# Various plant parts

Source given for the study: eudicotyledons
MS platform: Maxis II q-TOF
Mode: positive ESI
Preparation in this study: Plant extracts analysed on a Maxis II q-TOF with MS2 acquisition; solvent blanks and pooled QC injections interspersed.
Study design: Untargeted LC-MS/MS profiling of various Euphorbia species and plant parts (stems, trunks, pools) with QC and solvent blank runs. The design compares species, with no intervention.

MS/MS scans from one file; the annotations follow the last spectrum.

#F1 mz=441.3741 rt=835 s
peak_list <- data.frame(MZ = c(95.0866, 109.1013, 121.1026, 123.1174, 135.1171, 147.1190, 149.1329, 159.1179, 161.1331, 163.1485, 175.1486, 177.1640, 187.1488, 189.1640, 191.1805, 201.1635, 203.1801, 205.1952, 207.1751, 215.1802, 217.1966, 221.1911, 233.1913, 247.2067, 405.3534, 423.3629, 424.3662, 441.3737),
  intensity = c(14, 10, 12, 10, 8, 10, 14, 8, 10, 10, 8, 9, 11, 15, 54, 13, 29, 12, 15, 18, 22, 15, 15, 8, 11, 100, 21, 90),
  ann = c("C7H11+", "C8H13+", NA, NA, NA, NA, NA, NA, NA, NA, NA, "C13H21+", "C14H19+", "C14H21+", "C14H23+", "C15H21+", "C15H23+", "C15H25+", "C14H23O+", "C16H23+", "C16H25+", "C15H25O+", "C16H25O+", "C17H27O+", "C30H45+", "C30H47O+", NA, "C30H49O2+ (precursor)"))
#F2 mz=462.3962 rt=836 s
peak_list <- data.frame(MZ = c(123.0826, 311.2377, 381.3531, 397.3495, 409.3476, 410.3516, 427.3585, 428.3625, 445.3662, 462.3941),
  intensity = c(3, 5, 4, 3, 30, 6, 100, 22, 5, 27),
  ann = c(NA, NA, NA, NA, "C29H45O+", NA, "C29H47O2+", NA, NA, "C29H52NO3+ (precursor)"))
#F3 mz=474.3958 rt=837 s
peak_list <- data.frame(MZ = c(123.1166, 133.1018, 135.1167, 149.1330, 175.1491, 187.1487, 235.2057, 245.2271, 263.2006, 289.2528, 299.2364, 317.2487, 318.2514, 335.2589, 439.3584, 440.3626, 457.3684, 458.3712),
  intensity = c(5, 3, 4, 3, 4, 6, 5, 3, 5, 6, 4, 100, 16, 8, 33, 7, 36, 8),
  ann = c(NA, NA, NA, NA, NA, "C14H19+", "C16H27O+", NA, "C17H27O2+", "C20H33O+", NA, "C21H33O2+", NA, "C21H35O3+", "C30H47O2+", NA, "C30H49O3+", NA))
#F4 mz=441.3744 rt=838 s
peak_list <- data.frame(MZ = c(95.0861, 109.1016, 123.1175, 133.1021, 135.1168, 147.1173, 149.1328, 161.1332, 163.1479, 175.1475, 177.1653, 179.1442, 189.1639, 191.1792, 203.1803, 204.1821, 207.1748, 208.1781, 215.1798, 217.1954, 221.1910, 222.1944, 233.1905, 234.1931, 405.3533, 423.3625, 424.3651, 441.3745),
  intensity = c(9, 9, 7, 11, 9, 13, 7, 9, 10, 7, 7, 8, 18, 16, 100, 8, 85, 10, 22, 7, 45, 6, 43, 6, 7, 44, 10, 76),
  ann = c("C7H11+", "C8H13+", NA, NA, NA, NA, NA, NA, NA, NA, "C13H21+", "C12H19O+", "C14H21+", "C14H23+", "C15H23+", NA, "C14H23O+", NA, "C16H23+", "C16H25+", "C15H25O+", NA, "C16H25O+", NA, "C30H45+", "C30H47O+", NA, "C30H49O2+ (precursor)"))
#F5 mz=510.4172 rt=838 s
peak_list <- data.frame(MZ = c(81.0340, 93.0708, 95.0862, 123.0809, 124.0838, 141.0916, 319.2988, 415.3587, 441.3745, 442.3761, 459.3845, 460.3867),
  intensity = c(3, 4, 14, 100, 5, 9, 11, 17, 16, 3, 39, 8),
  ann = c(NA, "C7H9+", "C7H11+", "C8H11O+", NA, "C8H13O2+", "C22H39O+", "C28H47O2+", NA, NA, NA, NA))
#F6 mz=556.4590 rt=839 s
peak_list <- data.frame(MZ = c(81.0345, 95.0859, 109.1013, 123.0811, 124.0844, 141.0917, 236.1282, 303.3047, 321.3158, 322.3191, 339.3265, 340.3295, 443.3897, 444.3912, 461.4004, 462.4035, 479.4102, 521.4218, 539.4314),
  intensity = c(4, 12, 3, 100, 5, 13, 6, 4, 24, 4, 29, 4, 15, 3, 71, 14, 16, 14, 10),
  ann = c(NA, "C7H11+", NA, "C8H11O+", NA, "C8H13O2+", "C13H18NO3+", "C22H39+", "C22H41O+", NA, "C22H43O2+", NA, "C30H51O2+", NA, "C30H53O3+", NA, "C30H55O4+", "C32H57O5+", "C32H59O6+"))
#F7 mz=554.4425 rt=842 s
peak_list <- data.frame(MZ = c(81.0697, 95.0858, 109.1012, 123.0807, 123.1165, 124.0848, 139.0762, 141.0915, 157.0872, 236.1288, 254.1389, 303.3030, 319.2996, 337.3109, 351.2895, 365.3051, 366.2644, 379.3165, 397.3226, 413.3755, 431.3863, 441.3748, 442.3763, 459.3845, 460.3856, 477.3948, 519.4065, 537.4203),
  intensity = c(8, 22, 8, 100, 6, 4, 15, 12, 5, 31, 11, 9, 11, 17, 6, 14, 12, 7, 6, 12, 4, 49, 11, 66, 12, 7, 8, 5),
  ann = c("C6H9+", "C7H11+", "C8H13+", "C8H11O+", NA, NA, "C8H11O2+", "C8H13O2+", "C8H13O3+", "C13H18NO3+", "C13H20NO4+", NA, "C22H39O+", "C22H41O2+", "C22H39O3+", "C23H41O3+", "C21H36NO4+", NA, NA, NA, NA, "C30H49O2+", NA, "C30H51O3+", NA, "C30H53O4+", "C32H55O5+", "C32H57O6+"))
#F8 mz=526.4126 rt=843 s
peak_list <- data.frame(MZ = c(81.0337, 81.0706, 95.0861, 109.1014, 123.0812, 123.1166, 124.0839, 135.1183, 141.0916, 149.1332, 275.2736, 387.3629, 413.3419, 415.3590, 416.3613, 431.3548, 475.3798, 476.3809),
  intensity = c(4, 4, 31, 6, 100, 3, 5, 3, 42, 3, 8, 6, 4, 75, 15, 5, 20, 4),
  ann = c(NA, "C6H9+", "C7H11+", "C8H13+", "C8H11O+", NA, NA, NA, "C8H13O2+", NA, "C20H35+", "C27H47O+", "C28H45O2+", "C28H47O2+", NA, "C28H47O3+", NA, NA))
#F9 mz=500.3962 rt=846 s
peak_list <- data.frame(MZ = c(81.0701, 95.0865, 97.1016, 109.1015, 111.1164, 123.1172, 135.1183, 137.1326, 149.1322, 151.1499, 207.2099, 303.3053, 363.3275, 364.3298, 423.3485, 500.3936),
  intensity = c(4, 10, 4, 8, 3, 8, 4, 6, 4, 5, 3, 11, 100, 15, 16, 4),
  ann = c("C6H9+", "C7H11+", "C7H13+", "C8H13+", NA, NA, NA, "C10H17+", NA, NA, NA, "C22H39+", "C24H43O2+", NA, "C26H47O4+", "C28H54NO6+ (precursor)"))
#F10 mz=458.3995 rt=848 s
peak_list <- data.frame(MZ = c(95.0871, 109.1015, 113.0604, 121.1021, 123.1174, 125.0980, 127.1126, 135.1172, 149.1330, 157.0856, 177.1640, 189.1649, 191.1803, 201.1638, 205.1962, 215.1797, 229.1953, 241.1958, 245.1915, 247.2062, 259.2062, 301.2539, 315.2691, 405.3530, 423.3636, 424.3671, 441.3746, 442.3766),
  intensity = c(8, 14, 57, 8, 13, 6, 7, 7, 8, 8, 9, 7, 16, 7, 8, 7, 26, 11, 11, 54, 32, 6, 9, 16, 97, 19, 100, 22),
  ann = c(NA, "C8H13+", "C6H9O2+", NA, NA, NA, "C8H15O+", NA, NA, NA, "C13H21+", "C14H21+", "C14H23+", "C15H21+", "C15H25+", "C16H23+", "C17H25+", "C18H25+", "C17H25O+", "C17H27O+", "C18H27O+", "C21H33O+", "C22H35O+", "C30H45+", "C30H47O+", NA, "C30H49O2+", NA))
#F11 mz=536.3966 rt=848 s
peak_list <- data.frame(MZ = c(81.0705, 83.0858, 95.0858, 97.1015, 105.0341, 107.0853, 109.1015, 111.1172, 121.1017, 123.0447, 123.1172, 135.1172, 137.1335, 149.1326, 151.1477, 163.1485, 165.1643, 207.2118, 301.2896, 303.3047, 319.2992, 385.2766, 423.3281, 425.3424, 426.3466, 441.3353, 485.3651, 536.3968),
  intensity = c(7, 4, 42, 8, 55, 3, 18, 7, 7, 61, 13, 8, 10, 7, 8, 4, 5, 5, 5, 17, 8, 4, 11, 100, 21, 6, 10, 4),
  ann = c("C6H9+", "C6H11+", "C7H11+", "C7H13+", "C7H5O+", NA, "C8H13+", "C8H15+", NA, "C7H7O2+", NA, NA, "C10H17+", NA, "C11H19+", NA, "C12H21+", "C15H27+", "C22H37+", "C22H39+", "C22H39O+", NA, "C29H43O2+", "C29H45O2+", NA, "C29H45O3+", NA, "C31H54NO6+ (precursor)"))
#F12 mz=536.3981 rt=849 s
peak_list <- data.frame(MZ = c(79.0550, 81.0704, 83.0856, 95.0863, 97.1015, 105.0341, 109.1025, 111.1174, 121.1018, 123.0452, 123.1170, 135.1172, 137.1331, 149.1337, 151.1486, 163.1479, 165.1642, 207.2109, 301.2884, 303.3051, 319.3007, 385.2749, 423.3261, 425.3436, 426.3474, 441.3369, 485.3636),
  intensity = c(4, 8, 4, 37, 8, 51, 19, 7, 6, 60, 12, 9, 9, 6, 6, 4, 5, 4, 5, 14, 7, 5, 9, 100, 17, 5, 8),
  ann = c(NA, "C6H9+", NA, "C7H11+", "C7H13+", "C7H5O+", "C8H13+", "C8H15+", NA, "C7H7O2+", NA, NA, "C10H17+", NA, "C11H19+", NA, "C12H21+", "C15H27+", "C22H37+", "C22H39+", "C22H39O+", NA, "C29H43O2+", "C29H45O2+", NA, "C29H45O3+", NA))
#F13 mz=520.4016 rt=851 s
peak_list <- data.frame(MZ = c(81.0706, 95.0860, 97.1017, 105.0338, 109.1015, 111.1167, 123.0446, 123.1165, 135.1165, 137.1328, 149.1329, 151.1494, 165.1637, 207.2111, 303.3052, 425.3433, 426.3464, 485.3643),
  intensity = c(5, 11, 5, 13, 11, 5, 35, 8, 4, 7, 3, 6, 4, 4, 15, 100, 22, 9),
  ann = c("C6H9+", "C7H11+", "C7H13+", "C7H5O+", "C8H13+", "C8H15+", "C7H7O2+", NA, NA, "C10H17+", NA, "C11H19+", NA, NA, "C22H39+", "C29H45O2+", NA, "C31H49O4+"))
#F14 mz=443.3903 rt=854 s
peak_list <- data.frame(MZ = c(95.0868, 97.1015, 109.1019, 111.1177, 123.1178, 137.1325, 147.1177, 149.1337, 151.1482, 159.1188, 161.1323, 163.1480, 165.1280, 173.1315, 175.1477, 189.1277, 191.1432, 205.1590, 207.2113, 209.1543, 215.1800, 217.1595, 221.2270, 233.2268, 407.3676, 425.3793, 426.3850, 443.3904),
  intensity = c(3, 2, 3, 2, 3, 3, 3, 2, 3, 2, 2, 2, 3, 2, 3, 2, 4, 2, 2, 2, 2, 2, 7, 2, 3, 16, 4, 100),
  ann = c("C7H11+", "C7H13+", "C8H13+", "C8H15+", NA, "C10H17+", NA, NA, "C11H19+", NA, NA, NA, "C11H17O+", NA, NA, "C13H17O+", "C13H19O+", "C14H21O+", "C15H27+", "C13H21O2+", "C16H23+", "C15H21O+", "C16H29+", "C17H29+", "C30H47+", "C30H49O+", NA, "C30H51O2+ (precursor)"))
#F15 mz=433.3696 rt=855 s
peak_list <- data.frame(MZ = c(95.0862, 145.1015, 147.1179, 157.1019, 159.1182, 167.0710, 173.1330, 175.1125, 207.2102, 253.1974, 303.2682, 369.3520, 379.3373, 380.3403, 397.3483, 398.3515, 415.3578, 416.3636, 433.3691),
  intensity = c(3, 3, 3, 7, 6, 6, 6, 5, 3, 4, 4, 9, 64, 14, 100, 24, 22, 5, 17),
  ann = c("C7H11+", "C11H13+", NA, "C12H13+", NA, NA, "C13H17+", "C12H15O+", "C15H27+", NA, NA, "C27H45+", "C28H43+", NA, "C28H45O+", NA, "C28H47O2+", NA, "C28H49O3+ (precursor)"))
#F16 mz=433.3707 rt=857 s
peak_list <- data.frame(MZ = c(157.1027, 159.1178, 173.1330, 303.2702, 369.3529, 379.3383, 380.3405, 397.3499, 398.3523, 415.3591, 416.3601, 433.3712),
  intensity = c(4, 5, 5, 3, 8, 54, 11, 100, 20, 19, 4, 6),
  ann = c("C12H13+", NA, "C13H17+", NA, "C27H45+", "C28H43+", NA, "C28H45O+", NA, "C28H47O2+", NA, "C28H49O3+ (precursor)"))
#F17 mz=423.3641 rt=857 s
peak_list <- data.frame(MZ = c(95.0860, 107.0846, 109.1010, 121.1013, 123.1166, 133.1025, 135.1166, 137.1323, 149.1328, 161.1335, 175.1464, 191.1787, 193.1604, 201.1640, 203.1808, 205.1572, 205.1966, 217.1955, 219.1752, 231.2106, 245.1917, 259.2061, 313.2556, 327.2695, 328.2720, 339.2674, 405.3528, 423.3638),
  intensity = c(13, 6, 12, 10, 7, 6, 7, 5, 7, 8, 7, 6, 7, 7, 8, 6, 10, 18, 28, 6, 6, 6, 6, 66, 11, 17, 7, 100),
  ann = c("C7H11+", NA, "C8H13+", NA, NA, NA, NA, "C10H17+", NA, NA, NA, NA, "C13H21O+", "C15H21+", "C15H23+", NA, "C15H25+", "C16H25+", "C15H23O+", "C17H27+", "C17H25O+", "C18H27O+", "C22H33O+", "C23H35O+", NA, "C24H35O+", "C30H45+", "C30H47O+ (precursor)"))
#F18 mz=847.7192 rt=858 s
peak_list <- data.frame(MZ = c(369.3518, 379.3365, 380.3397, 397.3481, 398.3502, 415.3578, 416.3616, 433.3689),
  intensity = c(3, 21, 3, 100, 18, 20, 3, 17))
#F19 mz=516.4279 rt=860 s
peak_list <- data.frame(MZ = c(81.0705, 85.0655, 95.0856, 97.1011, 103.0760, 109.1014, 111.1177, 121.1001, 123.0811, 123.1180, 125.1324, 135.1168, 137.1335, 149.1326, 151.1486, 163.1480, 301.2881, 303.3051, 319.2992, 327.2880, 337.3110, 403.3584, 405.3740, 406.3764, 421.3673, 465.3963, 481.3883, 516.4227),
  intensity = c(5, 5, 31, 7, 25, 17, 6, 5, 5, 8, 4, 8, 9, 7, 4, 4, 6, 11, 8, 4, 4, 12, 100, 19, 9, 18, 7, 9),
  ann = c("C6H9+", "C5H9O+", "C7H11+", "C7H13+", "C5H11O2+", "C8H13+", "C8H15+", NA, "C8H11O+", NA, "C9H17+", NA, "C10H17+", NA, "C11H19+", NA, NA, NA, NA, NA, "C22H41O2+", "C27H47O2+", "C27H49O2+", NA, "C27H49O3+", NA, "C29H53O5+", "C29H58NO6+ (precursor)"))
#F20 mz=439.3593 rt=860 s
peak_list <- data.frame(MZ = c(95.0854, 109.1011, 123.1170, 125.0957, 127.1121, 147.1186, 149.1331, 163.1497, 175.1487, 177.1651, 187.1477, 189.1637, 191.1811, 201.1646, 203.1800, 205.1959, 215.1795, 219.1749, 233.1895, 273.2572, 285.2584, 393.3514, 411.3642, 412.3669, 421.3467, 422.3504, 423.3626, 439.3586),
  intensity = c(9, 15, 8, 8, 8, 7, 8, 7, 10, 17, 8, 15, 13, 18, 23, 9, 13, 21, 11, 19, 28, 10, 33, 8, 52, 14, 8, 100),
  ann = c("C7H11+", "C8H13+", NA, "C8H13O+", "C8H15O+", NA, NA, NA, NA, "C13H21+", "C14H19+", "C14H21+", "C14H23+", "C15H21+", "C15H23+", "C15H25+", "C16H23+", "C15H23O+", "C16H25O+", "C20H33+", "C21H33+", "C29H45+", "C29H47O+", NA, "C30H45O+", NA, NA, "C30H47O2+ (precursor)"))
#F21 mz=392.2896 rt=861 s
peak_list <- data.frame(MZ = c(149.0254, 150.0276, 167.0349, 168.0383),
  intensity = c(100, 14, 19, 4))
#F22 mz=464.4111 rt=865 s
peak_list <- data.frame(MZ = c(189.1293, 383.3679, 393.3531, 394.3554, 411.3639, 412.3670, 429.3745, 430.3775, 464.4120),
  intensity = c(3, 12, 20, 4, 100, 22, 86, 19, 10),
  ann = c(NA, "C28H47+", "C29H45+", NA, "C29H47O+", NA, "C29H49O2+", NA, "C29H54NO3+ (precursor)"))

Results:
F1 (441.3741): Composition C30H49O2+; not identified further.
F2 (462.3962): Likely formula C29H48O3 ([M+NH4]+, ion C29H52NO3+).
F3 (474.3958): Composition C30H52NO3+; not identified further.
F4 (441.3744): Composition C30H49O2+; not identified further. Class: Prenol lipids.
F5 (510.4172): Likely formula C30H52O5 ([M+NH4]+, ion C30H56NO5+).
F6 (556.4590): Likely formula C32H58O6 ([M+NH4]+, ion C32H62NO6+).
F7 (554.4425): Composition C32H60NO6+; not identified further.
F8 (526.4126): Likely formula C30H52O6 ([M+NH4]+, ion C30H56NO6+).
F9 (500.3962): Likely formula C28H50O6 ([M+NH4]+, ion C28H54NO6+).
F10 (458.3995): Composition C30H52NO2+; not identified further.
F11 (536.3966): Likely formula C31H50O6 ([M+NH4]+, ion C31H54NO6+).
F12 (536.3981): Likely formula C31H50O6 ([M+NH4]+, ion C31H54NO6+).
F13 (520.4016): Likely formula C31H50O5 ([M+NH4]+, ion C31H54NO5+).
F14 (443.3903): Composition C30H51O2+; not identified further.
F15 (433.3696): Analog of cholestan-6-oxo-3,5-diol (LMST01010126) (CC(C)CCCC(C)C1CCC2C3CC(=O)C4(O)CC(O)CCC4(C)C3CCC12C); mass difference +14.0157, +CH2. Likely C28H48O3, observed as [M+H]+. The formula is firmer than the structure. May be an in-source fragment of F18.
F16 (433.3707): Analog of cholestan-6-oxo-3,5-diol (LMST01010126) (CC(C)CCCC(C)C1CCC2C3CC(=O)C4(O)CC(O)CCC4(C)C3CCC12C); mass difference +14.0157, +CH2. Formula C28H48O3, [M+H]+. The formula is firmer than the structure. Co-elutes with F18, which gives this ion as a fragment: possibly formed in the source.
F17 (423.3641): Ion formula probably C30H47O+.
F18 (847.7192): Unknown.
F19 (516.4279): Likely formula C29H54O6 ([M+NH4]+, ion C29H58NO6+).
F20 (439.3593): Composition C30H47O2+; not identified further.
F21 (392.2896): Not annotated.
F22 (464.4111): Composition C29H54NO3+; not identified further.
